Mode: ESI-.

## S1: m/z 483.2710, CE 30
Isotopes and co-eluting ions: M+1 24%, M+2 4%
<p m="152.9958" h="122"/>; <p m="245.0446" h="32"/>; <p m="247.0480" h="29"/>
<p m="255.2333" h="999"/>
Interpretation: lysophosphatidylglycerol; LPG 16:0; C22H45O9P; [M-H]-. Branching and the place of the chain on the backbone are not determined. RT = 7.6 min.
Peak assignments: 152.9958 C3H6O5P- | 255.2333 C16H31O2-

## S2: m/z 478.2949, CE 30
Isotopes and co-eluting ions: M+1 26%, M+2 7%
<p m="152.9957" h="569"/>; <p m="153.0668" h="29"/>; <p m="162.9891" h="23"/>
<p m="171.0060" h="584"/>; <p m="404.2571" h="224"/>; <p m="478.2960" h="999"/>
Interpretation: The ion is C23H45NO7P-. RT = 7.8 min.
Peak assignments: 152.9957 C3H6O5P- | 171.0060 C3H8O6P- | 404.2571 C20H39NO5P- | 478.2960 C23H45NO7P- (precursor)

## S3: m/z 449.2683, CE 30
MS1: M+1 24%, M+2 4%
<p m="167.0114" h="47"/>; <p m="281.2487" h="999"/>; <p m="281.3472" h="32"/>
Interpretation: C22H42O7P-; most likely C22H43O7P as [M-H]-. No structure assigned. Likely class: Glycerophospholipids. RT = 8.8 min.
Possible structures for C22H43O7P [M-H]- (probability): CCCCCCCCC=CCCCCCCCC(=O)OCC(O)COP(=O)(O)OC: 0.47 | CCCCCCCCC=CCCCCCCCC(=O)OC(CO)COP(=O)(O)OC: 0.17 | (2-methoxy-3-phosphonooxypropyl) (Z)-octadec-9-enoate, CCCCCCCCC=CCCCCCCCC(=O)OCC(COP(=O)(O)O)OC: 0.04 | not listed: 0.32
Peak assignments: 167.0114 C4H8O5P- | 281.2487 C18H33O2-

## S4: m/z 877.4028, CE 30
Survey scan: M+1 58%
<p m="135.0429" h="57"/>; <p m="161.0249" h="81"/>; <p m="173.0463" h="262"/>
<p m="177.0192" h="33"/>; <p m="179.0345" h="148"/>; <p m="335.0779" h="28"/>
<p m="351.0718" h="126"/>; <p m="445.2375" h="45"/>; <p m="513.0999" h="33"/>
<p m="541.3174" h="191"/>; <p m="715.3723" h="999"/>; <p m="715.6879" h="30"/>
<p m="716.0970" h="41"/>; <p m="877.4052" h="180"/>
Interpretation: Unassigned. RT = 7.6 min

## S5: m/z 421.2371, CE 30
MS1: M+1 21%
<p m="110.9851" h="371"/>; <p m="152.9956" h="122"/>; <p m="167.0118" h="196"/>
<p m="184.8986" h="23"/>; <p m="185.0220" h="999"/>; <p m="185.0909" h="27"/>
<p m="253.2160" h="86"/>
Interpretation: C20H38O7P-; most likely C20H39O7P as [M-H]-. No structure assigned. Likely class: Glycerophospholipids. RT = 8.4 min.
Possible structures for C20H39O7P [M-H]- (probability): CCCCCCC=CCCCCCCCC(=O)OCC(O)COP(=O)(O)OC (in silico): 0.17 | not listed: 0.83
Peak assignments: 110.9851 CH4O4P- | 152.9956 C3H6O5P- | 167.0118 C4H8O5P- | 185.0220 C4H10O6P- | 253.2160 C16H29O2-

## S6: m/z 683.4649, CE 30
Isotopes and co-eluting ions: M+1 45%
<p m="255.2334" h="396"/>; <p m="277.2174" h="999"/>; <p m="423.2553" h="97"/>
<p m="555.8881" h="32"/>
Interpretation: C38H68O8P-; most likely C38H69O8P as [M-H]-. No structure assigned. Likely class: Glycerophospholipids. RT = 9.6 min.
Possible structures for C38H69O8P [M-H]- (probability): CCCCCC=CCC=CCC=CCCCCC(=O)OC(COC(=O)CCCCCCCCCCCCCCC)COP(=O)(O)OC (in silico): 0.10 | CCC=CCC=CCC=CCCCCCCCC(=O)OCC(COP(=O)(O)OC)OC(=O)CCCCCCCCCCCCCCC (in silico): 0.07 | not listed: 0.83
Peak assignments: 255.2334 C16H31O2- | 277.2174 C18H29O2-

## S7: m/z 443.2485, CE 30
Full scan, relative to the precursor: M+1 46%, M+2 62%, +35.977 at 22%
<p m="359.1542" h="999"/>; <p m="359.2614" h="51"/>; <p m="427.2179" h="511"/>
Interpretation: No annotation. RT = 8.1 min

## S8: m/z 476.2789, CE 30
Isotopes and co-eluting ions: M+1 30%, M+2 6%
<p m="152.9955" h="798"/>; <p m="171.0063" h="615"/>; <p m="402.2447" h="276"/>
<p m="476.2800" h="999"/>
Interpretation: The ion is C23H43NO7P-. Likely class: Glycerophospholipids. RT = 7.6 min.
Peak assignments: 152.9955 C3H6O5P- | 171.0063 C3H8O6P- | 476.2800 C23H43NO7P- (precursor)

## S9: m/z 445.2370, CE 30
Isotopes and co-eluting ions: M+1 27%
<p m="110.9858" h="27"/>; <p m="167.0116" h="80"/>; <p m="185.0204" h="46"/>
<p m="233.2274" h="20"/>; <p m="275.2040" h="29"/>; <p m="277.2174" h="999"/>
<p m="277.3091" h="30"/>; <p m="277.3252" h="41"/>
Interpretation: C22H38O7P-; most likely C22H39O7P as [M-H]-. No structure assigned. Likely class: Glycerophospholipids. RT = 7.7 min.
Possible structures for C22H39O7P [M-H]- (probability): CCC=CCC=CCC=CCCCCCCCC(=O)OCC(O)COP(=O)(O)OC (in silico): 0.13 | CCC=CCC=CCC=CCCCCCCCC(=O)OC(CO)COP(=O)(O)OC (in silico): 0.04 | not listed: 0.83
Peak assignments: 167.0116 C4H8O5P- | 277.2174 C18H29O2-

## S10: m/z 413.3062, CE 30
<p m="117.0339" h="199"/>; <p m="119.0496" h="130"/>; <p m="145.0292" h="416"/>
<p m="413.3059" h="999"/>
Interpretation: C27H41O3-; most likely C27H42O3 as [M-H]-. No structure assigned. RT = 9.7 min.
Possible structures for C27H42O3 [M-H]- (probability): [(Z)-octadec-9-enyl] (E)-3-(4-hydroxyphenyl)prop-2-enoate, CCCCCCCCC=CCCCCCCCCOC(=O)C=Cc1ccc(O)cc1: 0.22 | not listed: 0.78
Peak assignments: 117.0339 C8H5O- | 119.0496 C8H7O- | 145.0292 C9H5O2- | 413.3059 C27H41O3- (precursor)

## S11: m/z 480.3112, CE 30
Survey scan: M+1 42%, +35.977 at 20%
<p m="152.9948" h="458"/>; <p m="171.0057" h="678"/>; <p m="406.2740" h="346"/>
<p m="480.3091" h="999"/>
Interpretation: The ion is C23H47NO7P-. Likely class: Glycerophospholipids. RT = 8.9 min.
Peak assignments: 152.9948 C3H6O5P- | 171.0057 C3H8O6P- | 406.2740 C20H41NO5P- | 480.3091 C23H47NO7P- (precursor)

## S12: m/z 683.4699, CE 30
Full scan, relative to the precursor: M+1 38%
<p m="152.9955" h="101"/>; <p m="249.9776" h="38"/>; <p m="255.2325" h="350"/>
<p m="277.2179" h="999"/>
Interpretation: C38H68O8P-; most likely C38H69O8P as [M-H]-. No structure assigned. Likely class: Glycerophospholipids. RT = 8.8 min.
Possible structures for C38H69O8P [M-H]- (probability): CCCCCC=CCC=CCC=CCCCCC(=O)OC(COC(=O)CCCCCCCCCCCCCCC)COP(=O)(O)OC (in silico): 0.10 | CCC=CCC=CCC=CCCCCCCCC(=O)OCC(COP(=O)(O)OC)OC(=O)CCCCCCCCCCCCCCC (in silico): 0.07 | not listed: 0.83
Peak assignments: 152.9955 C3H6O5P- | 255.2325 C16H31O2- | 277.2179 C18H29O2-

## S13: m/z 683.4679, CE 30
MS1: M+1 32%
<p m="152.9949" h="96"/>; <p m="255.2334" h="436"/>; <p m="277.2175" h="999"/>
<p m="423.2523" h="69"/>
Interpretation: C38H68O8P-; most likely C38H69O8P as [M-H]-. No structure assigned. Likely class: Glycerophospholipids. RT = 9.2 min.
Possible structures for C38H69O8P [M-H]- (probability): CCCCCC=CCC=CCC=CCCCCC(=O)OC(COC(=O)CCCCCCCCCCCCCCC)COP(=O)(O)OC (in silico): 0.10 | CCC=CCC=CCC=CCCCCCCCC(=O)OCC(COP(=O)(O)OC)OC(=O)CCCCCCCCCCCCCCC (in silico): 0.07 | not listed: 0.83
Peak assignments: 152.9949 C3H6O5P- | 255.2334 C16H31O2- | 277.2175 C18H29O2- | 423.2523 C20H40O7P-

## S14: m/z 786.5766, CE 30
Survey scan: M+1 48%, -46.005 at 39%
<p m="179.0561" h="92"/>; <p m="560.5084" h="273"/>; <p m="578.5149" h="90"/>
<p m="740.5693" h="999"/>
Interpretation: The ion is C43H80NO11-. Likely class: Sphingolipids. RT = 8.4 min.
Peak assignments: 179.0561 C6H11O6- | 578.5149 C36H68NO4- | 740.5693 C42H78NO9-

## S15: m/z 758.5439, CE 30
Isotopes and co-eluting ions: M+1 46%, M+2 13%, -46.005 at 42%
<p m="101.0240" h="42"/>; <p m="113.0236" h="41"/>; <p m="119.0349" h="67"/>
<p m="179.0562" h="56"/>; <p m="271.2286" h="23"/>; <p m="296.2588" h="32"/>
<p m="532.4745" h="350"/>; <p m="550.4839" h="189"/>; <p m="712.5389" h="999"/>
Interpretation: The ion is C41H76NO11-. Likely class: Sphingolipids. RT = 10.6 min.
Peak assignments: 101.0240 C4H5O3- | 113.0236 C5H5O3- | 119.0349 C4H7O4- | 179.0562 C6H11O6- | 532.4745 C34H62NO3- | 550.4839 C34H64NO4- | 712.5389 C40H74NO9-

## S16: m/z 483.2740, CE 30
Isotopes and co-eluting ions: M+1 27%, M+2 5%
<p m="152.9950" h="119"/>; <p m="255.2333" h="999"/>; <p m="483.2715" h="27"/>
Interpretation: [M-H]- of LPG 16:0, C22H45O9P (rule-based lipid annotation). RT = 7.9 min.
Peak assignments: 152.9950 C3H6O5P- | 255.2333 C16H31O2- | 483.2715 C22H44O9P- (precursor)

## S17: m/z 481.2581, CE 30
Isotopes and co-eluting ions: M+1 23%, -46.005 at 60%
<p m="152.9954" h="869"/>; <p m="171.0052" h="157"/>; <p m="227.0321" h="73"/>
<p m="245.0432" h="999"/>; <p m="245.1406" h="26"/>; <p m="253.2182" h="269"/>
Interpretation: Level 3: LPG 16:1 | C22H43O9P | [M-H]-. RT = 7.8 min.
Peak assignments: 152.9954 C3H6O5P- | 171.0052 C3H8O6P- | 227.0321 C6H12O7P- | 245.0432 C6H14O8P- | 253.2182 C16H29O2-

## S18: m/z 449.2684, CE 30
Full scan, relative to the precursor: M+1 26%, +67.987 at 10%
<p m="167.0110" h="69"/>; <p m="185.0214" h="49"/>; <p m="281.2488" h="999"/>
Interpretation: C22H42O7P-; most likely C22H43O7P as [M-H]-. No structure assigned. Likely class: Glycerophospholipids. RT = 9.0 min.
Possible structures for C22H43O7P [M-H]- (probability): CCCCCCCCC=CCCCCCCCC(=O)OCC(O)COP(=O)(O)OC: 0.47 | CCCCCCCCC=CCCCCCCCC(=O)OC(CO)COP(=O)(O)OC: 0.17 | (2-methoxy-3-phosphonooxypropyl) (Z)-octadec-9-enoate, CCCCCCCCC=CCCCCCCCC(=O)OCC(COP(=O)(O)O)OC: 0.04 | not listed: 0.32
Peak assignments: 167.0110 C4H8O5P- | 185.0214 C4H10O6P- | 281.2488 C18H33O2-

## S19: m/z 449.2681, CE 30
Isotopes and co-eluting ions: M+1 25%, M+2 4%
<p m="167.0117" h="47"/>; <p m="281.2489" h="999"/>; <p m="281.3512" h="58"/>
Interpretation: C22H42O7P-; most likely C22H43O7P as [M-H]-. No structure assigned. Likely class: Glycerophospholipids. RT = 8.8 min.
Possible structures for C22H43O7P [M-H]- (probability): CCCCCCCCC=CCCCCCCCC(=O)OCC(O)COP(=O)(O)OC: 0.47 | CCCCCCCCC=CCCCCCCCC(=O)OC(CO)COP(=O)(O)OC: 0.17 | (2-methoxy-3-phosphonooxypropyl) (Z)-octadec-9-enoate, CCCCCCCCC=CCCCCCCCC(=O)OCC(COP(=O)(O)O)OC: 0.04 | not listed: 0.32
Peak assignments: 167.0117 C4H8O5P- | 281.2489 C18H33O2-

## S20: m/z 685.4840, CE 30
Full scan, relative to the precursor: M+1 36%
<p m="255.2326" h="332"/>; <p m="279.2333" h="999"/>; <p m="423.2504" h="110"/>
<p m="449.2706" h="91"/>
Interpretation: CCCCCC=CCC=CCCCCCCCC(=O)OC(COC(=O)CCCCCCCCCCCCCCC)COP(=O)(O)OC or a close isomer (C38H71O8P, [M-H]-). Likely class: Glycerophospholipids. RT = 9.7 min.
Possible structures for C38H71O8P [M-H]- (probability): CCCCCC=CCC=CCCCCCCCC(=O)OC(COC(=O)CCCCCCCCCCCCCCC)COP(=O)(O)OC: 0.16 | CCCCCCCC=CCCCCCCCC(=O)OCC(COP(=O)(O)OC)OC(=O)CCCCCCCC=CCCCCCCC: 0.05 | CCCCCCC=CCC=CCCCCCCCC(=O)OC(COC(=O)CCCCCCCCCCCCCC)COP(=O)(O)OC: 0.04 | CCCCCC=CCC=CCCCCCCCC(=O)OCC(COP(=O)(O)OC)OC(=O)CCCCCCCCCCCCCCC (in silico): 0.03 | not listed: 0.72
Peak assignments: 255.2326 C16H31O2- | 279.2333 C18H31O2- | 423.2504 C20H40O7P-

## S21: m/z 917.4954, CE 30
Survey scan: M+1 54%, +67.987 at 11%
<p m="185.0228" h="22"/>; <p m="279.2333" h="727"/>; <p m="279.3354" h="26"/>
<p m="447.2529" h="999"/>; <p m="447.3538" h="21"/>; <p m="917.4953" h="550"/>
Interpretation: Not annotated. RT = 7.9 min

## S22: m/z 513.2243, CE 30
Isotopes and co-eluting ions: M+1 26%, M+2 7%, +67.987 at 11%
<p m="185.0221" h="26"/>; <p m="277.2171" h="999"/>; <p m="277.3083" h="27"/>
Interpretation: C23H39NaO9P-; most likely C22H39O7P as [M-H+HCOONa]-. No structure assigned. Likely class: Glycerophospholipids. This ion alone may not settle the call. RT = 7.5 min.
Peak assignments: 277.2171 C18H29O2-

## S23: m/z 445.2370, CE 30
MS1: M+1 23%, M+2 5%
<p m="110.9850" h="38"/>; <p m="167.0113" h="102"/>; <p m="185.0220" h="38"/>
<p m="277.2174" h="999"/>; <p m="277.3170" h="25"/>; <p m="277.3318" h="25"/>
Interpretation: The ion is C22H38O7P-. Likely class: Glycerophospholipids. RT = 7.6 min.
Peak assignments: 167.0113 C4H8O5P- | 277.2174 C18H29O2-

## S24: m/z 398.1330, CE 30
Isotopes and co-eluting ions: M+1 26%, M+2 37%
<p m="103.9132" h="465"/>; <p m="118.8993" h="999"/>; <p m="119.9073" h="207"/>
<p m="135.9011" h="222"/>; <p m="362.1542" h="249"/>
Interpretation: Not annotated. RT = 7.6 min

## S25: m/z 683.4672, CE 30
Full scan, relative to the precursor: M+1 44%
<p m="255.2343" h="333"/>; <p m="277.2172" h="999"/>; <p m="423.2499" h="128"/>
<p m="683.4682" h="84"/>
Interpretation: C38H68O8P-; most likely C38H69O8P as [M-H]-. No structure assigned. Likely class: Glycerophospholipids. RT = 9.0 min.
Possible structures for C38H69O8P [M-H]- (probability): CCCCCC=CCC=CCC=CCCCCC(=O)OC(COC(=O)CCCCCCCCCCCCCCC)COP(=O)(O)OC (in silico): 0.10 | CCC=CCC=CCC=CCCCCCCCC(=O)OCC(COP(=O)(O)OC)OC(=O)CCCCCCCCCCCCCCC (in silico): 0.07 | not listed: 0.83
Peak assignments: 277.2172 C18H29O2- | 423.2499 C20H40O7P- | 683.4682 C38H68O8P- (precursor)

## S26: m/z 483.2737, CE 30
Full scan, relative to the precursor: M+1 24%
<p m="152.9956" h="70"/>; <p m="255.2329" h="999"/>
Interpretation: [M-H]- of LPG 16:0, C22H45O9P (rule-based lipid annotation). The spectrum gives chain length, not branching or attachment site. RT = 7.7 min.
Peak assignments: 152.9956 C3H6O5P- | 255.2329 C16H31O2-

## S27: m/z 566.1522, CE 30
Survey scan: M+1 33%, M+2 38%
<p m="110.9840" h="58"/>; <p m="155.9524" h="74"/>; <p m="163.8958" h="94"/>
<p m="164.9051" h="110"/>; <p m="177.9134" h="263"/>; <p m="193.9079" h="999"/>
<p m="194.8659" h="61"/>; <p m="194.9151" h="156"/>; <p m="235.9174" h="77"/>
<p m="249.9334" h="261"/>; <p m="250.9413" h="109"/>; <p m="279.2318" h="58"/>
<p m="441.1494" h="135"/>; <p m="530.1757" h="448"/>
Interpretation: Not annotated. RT = 7.8 min

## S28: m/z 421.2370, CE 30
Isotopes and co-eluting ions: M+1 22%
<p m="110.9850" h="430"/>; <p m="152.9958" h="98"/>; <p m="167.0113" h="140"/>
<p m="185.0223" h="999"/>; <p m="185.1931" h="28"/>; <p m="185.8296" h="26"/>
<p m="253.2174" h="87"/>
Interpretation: C20H38O7P-; most likely C20H39O7P as [M-H]-. No structure assigned. RT = 8.2 min.
Possible structures for C20H39O7P [M-H]- (probability): CCCCCCC=CCCCCCCCC(=O)OCC(O)COP(=O)(O)OC (in silico): 0.17 | not listed: 0.83
Peak assignments: 110.9850 CH4O4P- | 152.9958 C3H6O5P- | 167.0113 C4H8O5P- | 185.0223 C4H10O6P- | 253.2174 C16H29O2-

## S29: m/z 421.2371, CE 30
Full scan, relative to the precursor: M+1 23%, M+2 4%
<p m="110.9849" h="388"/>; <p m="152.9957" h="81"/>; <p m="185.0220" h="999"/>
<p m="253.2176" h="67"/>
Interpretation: C20H38O7P-; most likely C20H39O7P as [M-H]-. No structure assigned. Likely class: Glycerophospholipids. RT = 7.8 min.
Possible structures for C20H39O7P [M-H]- (probability): CCCCCCC=CCCCCCCCC(=O)OCC(O)COP(=O)(O)OC (in silico): 0.17 | not listed: 0.83
Peak assignments: 110.9849 CH4O4P- | 152.9957 C3H6O5P- | 185.0220 C4H10O6P- | 253.2176 C16H29O2-

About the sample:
Sample origin: Ipomoea batatas
MS platform: Shimadzu LCMS-9030
Extract: 80% methanol
Material: leaves
Method: reversed-phase C18, negative mode, Shimadzu LCMS-9030 qTOF
Strain: Jane
Sample metadata: sample source: leaves Biological Replication; number: 1
Project: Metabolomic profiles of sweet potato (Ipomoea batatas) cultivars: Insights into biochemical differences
